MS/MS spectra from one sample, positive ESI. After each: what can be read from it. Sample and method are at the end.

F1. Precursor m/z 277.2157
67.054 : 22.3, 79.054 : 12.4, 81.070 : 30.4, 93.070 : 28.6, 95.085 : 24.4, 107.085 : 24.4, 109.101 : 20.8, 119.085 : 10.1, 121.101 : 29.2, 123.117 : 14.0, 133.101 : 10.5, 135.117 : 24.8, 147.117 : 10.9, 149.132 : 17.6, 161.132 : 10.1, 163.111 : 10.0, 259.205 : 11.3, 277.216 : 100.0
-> Composition C18H29O2+; not identified further. Estimated probability 1.00. Observed at 4.6 min.

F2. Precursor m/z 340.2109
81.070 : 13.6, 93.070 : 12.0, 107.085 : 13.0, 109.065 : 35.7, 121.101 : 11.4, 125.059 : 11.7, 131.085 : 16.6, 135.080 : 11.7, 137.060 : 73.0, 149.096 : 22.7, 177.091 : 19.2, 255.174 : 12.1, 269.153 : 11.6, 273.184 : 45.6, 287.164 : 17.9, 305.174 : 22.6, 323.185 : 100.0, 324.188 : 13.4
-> Peaks explained: 323.185 C18H27O5+, 149.096 C10H13O+, 137.060 C8H9O2+, 109.065 C7H9O+. C18H30NO5+; most likely C18H26O5 as [M+NH4]+. No structure assigned. Estimated probability 0.93. Observed at 4.7 min.

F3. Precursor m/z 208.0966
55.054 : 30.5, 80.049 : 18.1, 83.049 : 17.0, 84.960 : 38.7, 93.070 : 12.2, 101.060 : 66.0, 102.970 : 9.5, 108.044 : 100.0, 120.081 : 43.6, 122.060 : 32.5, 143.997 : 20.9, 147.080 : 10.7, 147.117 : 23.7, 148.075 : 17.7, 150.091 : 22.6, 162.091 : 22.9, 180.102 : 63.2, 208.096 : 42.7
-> Composition C11H14NO3+; not identified further. Estimated probability 0.99. Observed at 4.7 min.
Structure candidates, most likely first: 5-[2-formyl-5-(hydroxymethyl)pyrrol-1-yl]pentanoic acid, O=Cc1ccc(CO)n1CCCCC(=O)O as [M+H-H2O]+ (in silico) (0.06) | CC(C)C1C(=O)OCc2ccc(C=O)n21 as [M+H]+ (0.06) | CC(CC(=O)O)Cn1c(C=O)ccc1CO as [M+H-H2O]+ (in silico) (0.03) | other (0.85)

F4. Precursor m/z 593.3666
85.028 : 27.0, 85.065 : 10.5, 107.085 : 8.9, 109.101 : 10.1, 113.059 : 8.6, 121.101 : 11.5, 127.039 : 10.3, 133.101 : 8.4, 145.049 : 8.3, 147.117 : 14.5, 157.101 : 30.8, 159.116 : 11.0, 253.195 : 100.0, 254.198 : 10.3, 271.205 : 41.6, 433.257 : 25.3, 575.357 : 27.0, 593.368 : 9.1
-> Composition C33H53O9+; not identified further. Class: Steroids and steroid derivatives. Estimated probability 1.00. Observed at 4.7 min.

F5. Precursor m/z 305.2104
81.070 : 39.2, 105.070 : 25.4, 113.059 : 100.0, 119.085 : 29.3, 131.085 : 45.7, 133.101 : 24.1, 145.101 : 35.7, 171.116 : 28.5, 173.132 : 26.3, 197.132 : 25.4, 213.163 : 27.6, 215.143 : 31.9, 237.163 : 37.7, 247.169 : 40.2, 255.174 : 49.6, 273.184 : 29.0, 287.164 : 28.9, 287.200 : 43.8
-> Composition C19H29O3+; not identified further. Estimated probability 0.99. Observed at 4.6 min.

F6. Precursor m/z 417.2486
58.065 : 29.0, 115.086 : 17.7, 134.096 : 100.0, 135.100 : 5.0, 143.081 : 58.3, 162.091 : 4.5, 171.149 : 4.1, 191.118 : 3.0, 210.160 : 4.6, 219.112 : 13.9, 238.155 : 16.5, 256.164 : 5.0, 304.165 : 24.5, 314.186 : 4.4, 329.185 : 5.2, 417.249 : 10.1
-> C22H33N4O4+; most likely C22H32N4O4 as [M+H]+. No structure assigned. Class: Carboxylic acids and derivatives. Estimated probability 1.00. Observed at 4.6 min.
Structure candidates for C22H32N4O4 [M+H]+, most likely first: CC(C)CC1N=C(O)C(C)N(C)C(=O)CN=C(O)C(Cc2ccccc2)N(C)C1=O (0.14) | CC(C)CC1NC(=O)C(Cc2ccccc2)N(C)C(=O)CNC(=O)C(C)N(C)C1=O (in silico) (0.03) | other (0.83)

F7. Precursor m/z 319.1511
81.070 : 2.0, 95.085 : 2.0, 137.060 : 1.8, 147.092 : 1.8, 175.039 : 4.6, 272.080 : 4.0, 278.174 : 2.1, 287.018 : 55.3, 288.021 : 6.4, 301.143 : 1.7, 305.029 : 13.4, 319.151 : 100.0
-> Unknown. Observed at 4.7 min.

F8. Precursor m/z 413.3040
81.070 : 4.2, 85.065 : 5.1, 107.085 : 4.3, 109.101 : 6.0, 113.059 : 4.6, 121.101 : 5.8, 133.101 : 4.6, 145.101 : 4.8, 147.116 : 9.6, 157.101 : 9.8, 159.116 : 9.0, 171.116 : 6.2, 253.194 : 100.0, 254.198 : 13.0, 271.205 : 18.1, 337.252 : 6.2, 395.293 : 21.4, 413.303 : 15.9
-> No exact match. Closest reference: diosgenin, CC1CCC2(OC1)OC1CC3C4CC=C5CC(O)CCC5(C)C4CCC3(C)C1C2C ([M+H-H2O]+ 397.3101), shifted by +15.9949 (+O). 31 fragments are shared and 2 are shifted. Ion formula C27H41O3+. Treat the relationship as a lead only. Observed at 4.6 min.

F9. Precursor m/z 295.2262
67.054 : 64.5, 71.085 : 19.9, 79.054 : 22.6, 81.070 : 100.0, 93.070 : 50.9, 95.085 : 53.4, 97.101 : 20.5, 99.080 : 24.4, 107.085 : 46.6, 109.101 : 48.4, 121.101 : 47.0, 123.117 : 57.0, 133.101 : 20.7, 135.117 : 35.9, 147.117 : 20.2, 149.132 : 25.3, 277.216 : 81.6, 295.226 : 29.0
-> Main product ions: 277.216 C18H29O2+, 123.117 C9H15+, 81.070 C6H9+, 67.054 C5H7+. Composition C18H31O3+; not identified further. Estimated probability 1.00. Observed at 4.7 min.

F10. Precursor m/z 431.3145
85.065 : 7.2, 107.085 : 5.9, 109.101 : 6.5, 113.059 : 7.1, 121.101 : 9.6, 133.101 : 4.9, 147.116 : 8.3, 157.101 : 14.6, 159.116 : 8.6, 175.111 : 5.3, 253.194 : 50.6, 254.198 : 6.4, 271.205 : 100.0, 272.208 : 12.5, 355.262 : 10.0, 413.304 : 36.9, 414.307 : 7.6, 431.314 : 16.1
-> Assigned ions: 271.205 C19H27O+, 253.194 C19H25+, 159.116 C12H15+, 157.101 C12H13+. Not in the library, but it fragments like diosgenin (CC1CCC2(OC1)OC1CC3C4CC=C5CC(O)CCC5(C)C4CCC3(C)C1C2C) offset by +15.9949 = +O. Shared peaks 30, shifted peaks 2. Ion C27H43O4+, neutral C27H42O4. Suggests an extra oxygen (hydroxylated or oxidized form). The formula is firmer than the structure. Observed at 4.6 min.

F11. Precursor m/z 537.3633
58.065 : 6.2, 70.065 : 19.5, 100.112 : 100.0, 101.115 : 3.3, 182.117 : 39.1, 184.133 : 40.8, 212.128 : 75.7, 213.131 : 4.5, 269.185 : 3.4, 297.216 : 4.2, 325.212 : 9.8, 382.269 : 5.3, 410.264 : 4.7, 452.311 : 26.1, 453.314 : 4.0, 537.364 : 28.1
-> Peaks explained: 452.311 C24H42N3O5+, 212.128 C11H18NO3+, 184.133 C10H18NO2+, 182.117 C10H16NO2+, 100.112 C6H14N+, 70.065 C4H8N+. C28H49N4O6+; most likely C28H48N4O6 as [M+H]+. No structure assigned. Class: Peptidomimetics. Estimated probability 0.93. Observed at 4.6 min.

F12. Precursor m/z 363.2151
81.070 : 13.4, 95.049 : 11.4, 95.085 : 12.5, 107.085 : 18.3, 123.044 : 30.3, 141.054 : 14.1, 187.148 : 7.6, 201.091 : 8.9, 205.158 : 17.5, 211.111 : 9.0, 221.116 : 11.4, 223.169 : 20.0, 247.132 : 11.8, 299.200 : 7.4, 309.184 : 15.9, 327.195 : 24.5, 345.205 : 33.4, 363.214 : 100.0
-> Peaks explained: 345.205 C21H29O4+, 327.195 C21H27O3+, 223.169 C14H23O2+, 123.044 C7H7O2+. Composition C21H31O5+; not identified further. Class: Prenol lipids. Estimated probability 1.00. Observed at 4.7 min.

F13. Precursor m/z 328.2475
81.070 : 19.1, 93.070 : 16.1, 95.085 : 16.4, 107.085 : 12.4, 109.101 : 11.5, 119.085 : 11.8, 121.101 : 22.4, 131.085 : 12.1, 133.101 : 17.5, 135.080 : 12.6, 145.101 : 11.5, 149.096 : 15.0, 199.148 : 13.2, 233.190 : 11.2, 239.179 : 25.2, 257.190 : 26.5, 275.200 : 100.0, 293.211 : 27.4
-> Main product ions: 293.211 C18H29O3+, 275.200 C18H27O2+, 257.190 C18H25O+, 239.179 C18H23+, 133.101 C10H13+, 81.070 C6H9+. Composition C18H34NO4+; not identified further. Estimated probability 1.00. Observed at 4.7 min.

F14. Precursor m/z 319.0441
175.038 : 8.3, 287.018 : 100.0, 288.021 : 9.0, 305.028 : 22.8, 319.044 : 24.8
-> Composition C15H11O8+; not identified further. Estimated probability 1.00. Observed at 4.6 min.

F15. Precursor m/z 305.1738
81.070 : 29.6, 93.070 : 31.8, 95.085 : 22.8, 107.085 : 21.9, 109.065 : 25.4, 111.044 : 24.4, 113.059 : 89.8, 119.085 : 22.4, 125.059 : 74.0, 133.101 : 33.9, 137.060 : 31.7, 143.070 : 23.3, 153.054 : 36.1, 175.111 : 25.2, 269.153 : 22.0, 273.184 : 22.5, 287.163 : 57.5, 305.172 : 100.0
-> Unknown. Observed at 4.7 min.

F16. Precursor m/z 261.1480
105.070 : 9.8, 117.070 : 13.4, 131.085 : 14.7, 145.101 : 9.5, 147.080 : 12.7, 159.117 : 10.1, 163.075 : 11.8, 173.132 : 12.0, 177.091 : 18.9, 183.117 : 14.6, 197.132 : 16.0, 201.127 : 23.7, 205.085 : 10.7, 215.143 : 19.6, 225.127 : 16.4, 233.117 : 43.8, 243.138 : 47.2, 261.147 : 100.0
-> Composition C16H21O3+; not identified further. Estimated probability 0.99. Observed at 4.7 min.

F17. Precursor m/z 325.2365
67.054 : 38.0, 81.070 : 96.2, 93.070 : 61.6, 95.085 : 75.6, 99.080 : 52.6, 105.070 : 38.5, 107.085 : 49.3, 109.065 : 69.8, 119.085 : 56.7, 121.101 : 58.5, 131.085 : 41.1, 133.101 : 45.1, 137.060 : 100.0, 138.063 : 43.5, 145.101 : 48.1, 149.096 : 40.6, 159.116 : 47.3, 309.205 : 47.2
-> Peaks explained: 137.060 C8H9O2+, 119.085 C9H11+, 109.065 C7H9O+, 95.085 C7H11+, 93.070 C7H9+, 81.070 C6H9+. Composition C19H33O4+; not identified further. Estimated probability 1.00. Observed at 4.7 min.

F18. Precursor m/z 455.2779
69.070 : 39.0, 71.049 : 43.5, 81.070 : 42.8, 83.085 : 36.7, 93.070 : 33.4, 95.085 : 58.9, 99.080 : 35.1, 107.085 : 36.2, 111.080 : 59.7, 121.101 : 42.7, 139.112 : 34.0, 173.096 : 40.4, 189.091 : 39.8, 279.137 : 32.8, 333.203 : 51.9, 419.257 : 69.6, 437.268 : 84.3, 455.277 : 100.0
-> Peaks explained: 437.268 C28H37O4+, 419.257 C28H35O3+. Composition C28H39O5+; not identified further. Estimated probability 0.99. Observed at 4.7 min.

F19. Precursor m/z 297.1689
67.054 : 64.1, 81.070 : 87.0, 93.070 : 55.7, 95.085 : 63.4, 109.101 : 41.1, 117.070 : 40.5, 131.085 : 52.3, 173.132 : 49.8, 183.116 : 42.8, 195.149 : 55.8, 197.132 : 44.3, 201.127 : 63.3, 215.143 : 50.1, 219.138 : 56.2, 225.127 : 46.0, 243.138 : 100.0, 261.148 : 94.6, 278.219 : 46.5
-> Composition C16H25O5+; not identified further. Estimated probability 0.93. Observed at 4.7 min.

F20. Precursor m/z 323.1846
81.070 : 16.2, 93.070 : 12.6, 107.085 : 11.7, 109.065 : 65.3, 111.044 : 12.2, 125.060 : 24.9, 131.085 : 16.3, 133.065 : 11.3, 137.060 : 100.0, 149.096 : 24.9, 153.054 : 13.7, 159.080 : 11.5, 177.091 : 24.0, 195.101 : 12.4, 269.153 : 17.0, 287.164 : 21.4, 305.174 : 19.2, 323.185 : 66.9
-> Composition C18H27O5+; not identified further. Estimated probability 0.99. Observed at 4.7 min.

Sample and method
Organism: Alternaria
Mass spectrometer: Q Exactive
Preparation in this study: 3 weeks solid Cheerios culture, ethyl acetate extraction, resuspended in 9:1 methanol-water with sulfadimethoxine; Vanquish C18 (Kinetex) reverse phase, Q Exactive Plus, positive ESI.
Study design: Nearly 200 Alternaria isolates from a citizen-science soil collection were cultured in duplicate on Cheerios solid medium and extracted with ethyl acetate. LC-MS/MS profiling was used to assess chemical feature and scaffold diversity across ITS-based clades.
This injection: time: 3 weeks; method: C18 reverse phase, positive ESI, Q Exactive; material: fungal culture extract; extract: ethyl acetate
Data set: Chemical and Genetic Fungal Diversity
Accession: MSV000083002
